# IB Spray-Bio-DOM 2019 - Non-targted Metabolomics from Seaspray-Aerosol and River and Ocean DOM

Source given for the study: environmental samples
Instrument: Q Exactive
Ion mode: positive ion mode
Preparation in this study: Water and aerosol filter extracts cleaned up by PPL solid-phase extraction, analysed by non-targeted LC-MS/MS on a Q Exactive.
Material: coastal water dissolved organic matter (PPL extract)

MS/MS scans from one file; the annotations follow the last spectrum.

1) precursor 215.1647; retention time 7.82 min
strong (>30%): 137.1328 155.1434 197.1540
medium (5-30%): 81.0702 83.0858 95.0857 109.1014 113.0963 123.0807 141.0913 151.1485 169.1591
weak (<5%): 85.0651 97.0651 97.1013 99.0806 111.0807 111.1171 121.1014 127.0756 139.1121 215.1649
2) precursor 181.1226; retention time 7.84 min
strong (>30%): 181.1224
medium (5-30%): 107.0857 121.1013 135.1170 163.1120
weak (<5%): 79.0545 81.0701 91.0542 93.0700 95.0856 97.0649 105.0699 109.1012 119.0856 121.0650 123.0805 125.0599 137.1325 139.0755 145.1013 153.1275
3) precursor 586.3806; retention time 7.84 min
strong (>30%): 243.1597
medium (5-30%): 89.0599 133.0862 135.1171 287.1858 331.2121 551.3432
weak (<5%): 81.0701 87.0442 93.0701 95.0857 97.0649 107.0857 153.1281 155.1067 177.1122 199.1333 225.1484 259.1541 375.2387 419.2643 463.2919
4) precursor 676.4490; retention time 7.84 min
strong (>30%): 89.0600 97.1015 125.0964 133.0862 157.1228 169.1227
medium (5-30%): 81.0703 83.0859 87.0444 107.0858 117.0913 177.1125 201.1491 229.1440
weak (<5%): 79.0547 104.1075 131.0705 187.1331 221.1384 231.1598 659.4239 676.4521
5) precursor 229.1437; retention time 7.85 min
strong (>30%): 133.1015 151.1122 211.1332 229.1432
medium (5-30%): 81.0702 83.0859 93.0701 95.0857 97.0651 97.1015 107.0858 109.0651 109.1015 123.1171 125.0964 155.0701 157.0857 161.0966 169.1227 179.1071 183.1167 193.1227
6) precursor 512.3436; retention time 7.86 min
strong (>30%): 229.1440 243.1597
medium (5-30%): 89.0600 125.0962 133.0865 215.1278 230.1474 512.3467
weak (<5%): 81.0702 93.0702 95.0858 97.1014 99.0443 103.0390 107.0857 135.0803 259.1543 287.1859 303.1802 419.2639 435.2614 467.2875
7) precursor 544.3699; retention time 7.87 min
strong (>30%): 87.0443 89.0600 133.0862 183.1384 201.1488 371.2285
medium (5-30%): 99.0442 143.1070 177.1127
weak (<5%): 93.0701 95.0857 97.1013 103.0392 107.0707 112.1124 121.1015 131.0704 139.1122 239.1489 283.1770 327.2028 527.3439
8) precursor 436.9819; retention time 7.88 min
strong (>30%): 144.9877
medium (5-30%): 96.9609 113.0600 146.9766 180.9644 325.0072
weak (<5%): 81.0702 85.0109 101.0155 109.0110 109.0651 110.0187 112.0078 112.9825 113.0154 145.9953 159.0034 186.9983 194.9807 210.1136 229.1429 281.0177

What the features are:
1 (215.1647): C12H23O3+; most likely C12H22O3 as [M+H]+. No structure assigned.
Peak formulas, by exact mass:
- 215.1649 C12H23O3+ precursor
- 197.1540 C12H21O2+
- 169.1591 C11H21O+
- 155.1434 C10H19O+
- 151.1485 C11H19+
- 141.0913 C8H13O2+
- 137.1328 C10H17+
- 113.0963 C7H13O+
- 109.1014 C8H13+
- 95.0857 C7H11+
- 83.0858 C6H11+
- 81.0702 C6H9+
2 (181.1226): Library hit: Dihydroactinidiolide; C11H16O2; [M+H]+; CC1(C)CCCC2(C)OC(=O)C=C12. Class: Benzofurans.
Peak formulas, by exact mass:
- 181.1224 C11H17O2+ precursor
- 163.1120 C11H15O+
- 153.1275 C10H17O+
- 145.1013 C11H13+
- 139.0755 C8H11O2+
- 137.1325 C10H17+
- 135.1170 C10H15+
- 125.0599 C7H9O2+
- 123.0805 C8H11O+
- 121.1013 C9H13+
- 121.0650 C8H9O+
- 119.0856 C9H11+
- 109.1012 C8H13+
- 107.0857 C8H11+
- 105.0699 C8H9+
- 97.0649 C6H9O+
- 95.0856 C7H11+
- 93.0700 C7H9+
- 91.0542 C7H7+
- 81.0701 C6H9+
- 79.0545 C6H7+
3 (586.3806): C27H56NO12+; most likely C27H52O12 as [M+NH4]+. No structure assigned.
Possible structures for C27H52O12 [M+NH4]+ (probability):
- O=C(CCCCCCCCCC(=O)OCCOCCOCCOCCO)OCCOCCOCCOCCO (in silico): 0.15
- other: 0.85
Peak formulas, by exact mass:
- 551.3432 C27H51O11+
- 287.1858 C15H27O5+
- 243.1597 C13H23O4+
- 199.1333 C11H19O3+
- 135.1171 C10H15+
- 133.0862 C6H13O3+
- 89.0599 C4H9O2+
4 (676.4490): C31H66NO14+; most likely C31H62O14 as [M+NH4]+. No structure assigned. Likely class: Fatty Acyls.
Possible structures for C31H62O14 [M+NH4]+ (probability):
- COC(=O)CCCCCCCOCCOCCOCCOCCOCCOCCOCCOCCOCCOCCOCCO (in silico): 0.13
- other: 0.87
Peak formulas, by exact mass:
- 676.4521 C31H66NO14+ precursor
- 231.1598 C12H23O4+
- 229.1440 C12H21O4+
- 201.1491 C11H21O3+
- 177.1125 C8H17O4+
- 169.1227 C10H17O2+
- 157.1228 C9H17O2+
- 133.0862 C6H13O3+
- 131.0705 C6H11O3+
- 125.0964 C8H13O+
- 117.0913 C6H13O2+
- 107.0858 C8H11+
- 97.1015 C7H13+
- 89.0600 C4H9O2+
- 87.0444 C4H7O2+
- 83.0859 C6H11+
- 81.0703 C6H9+
- 79.0547 C6H7+
5 (229.1437): Composition C12H21O4+; not identified further. Co-elutes with 6, which gives this ion as a fragment: possibly formed in the source.
Peak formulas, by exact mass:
- 229.1432 C12H21O4+ precursor
- 211.1332 C12H19O3+
- 193.1227 C12H17O2+
- 179.1071 C11H15O2+
- 169.1227 C10H17O2+
- 161.0966 C11H13O+
- 157.0857 C8H13O3+
- 155.0701 C8H11O3+
- 151.1122 C10H15O+
- 133.1015 C10H13+
- 125.0964 C8H13O+
- 123.1171 C9H15+
- 109.1015 C8H13+
- 109.0651 C7H9O+
- 107.0858 C8H11+
- 97.1015 C7H13+
- 97.0651 C6H9O+
- 95.0857 C7H11+
- 93.0701 C7H9+
- 83.0859 C6H11+
- 81.0702 C6H9+
6 (512.3436): C24H50NO10+; most likely C24H46O10 as [M+NH4]+. No structure assigned.
Peak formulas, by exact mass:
- 512.3467 C24H50NO10+ precursor
- 243.1597 C13H23O4+
- 229.1440 C12H21O4+
- 215.1278 C11H19O4+
- 133.0865 C6H13O3+
- 125.0962 C8H13O+
- 89.0600 C4H9O2+
7 (544.3699): C25H54NO11+; most likely C25H50O11 as [M+NH4]+. No structure assigned.
Peak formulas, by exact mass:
- 371.2285 C16H35O9+
- 201.1488 C11H21O3+
- 183.1384 C11H19O2+
- 177.1127 C8H17O4+
- 143.1070 C8H15O2+
- 133.0862 C6H13O3+
- 99.0442 C5H7O2+
- 89.0600 C4H9O2+
- 87.0443 C4H7O2+
8 (436.9819): Not annotated.
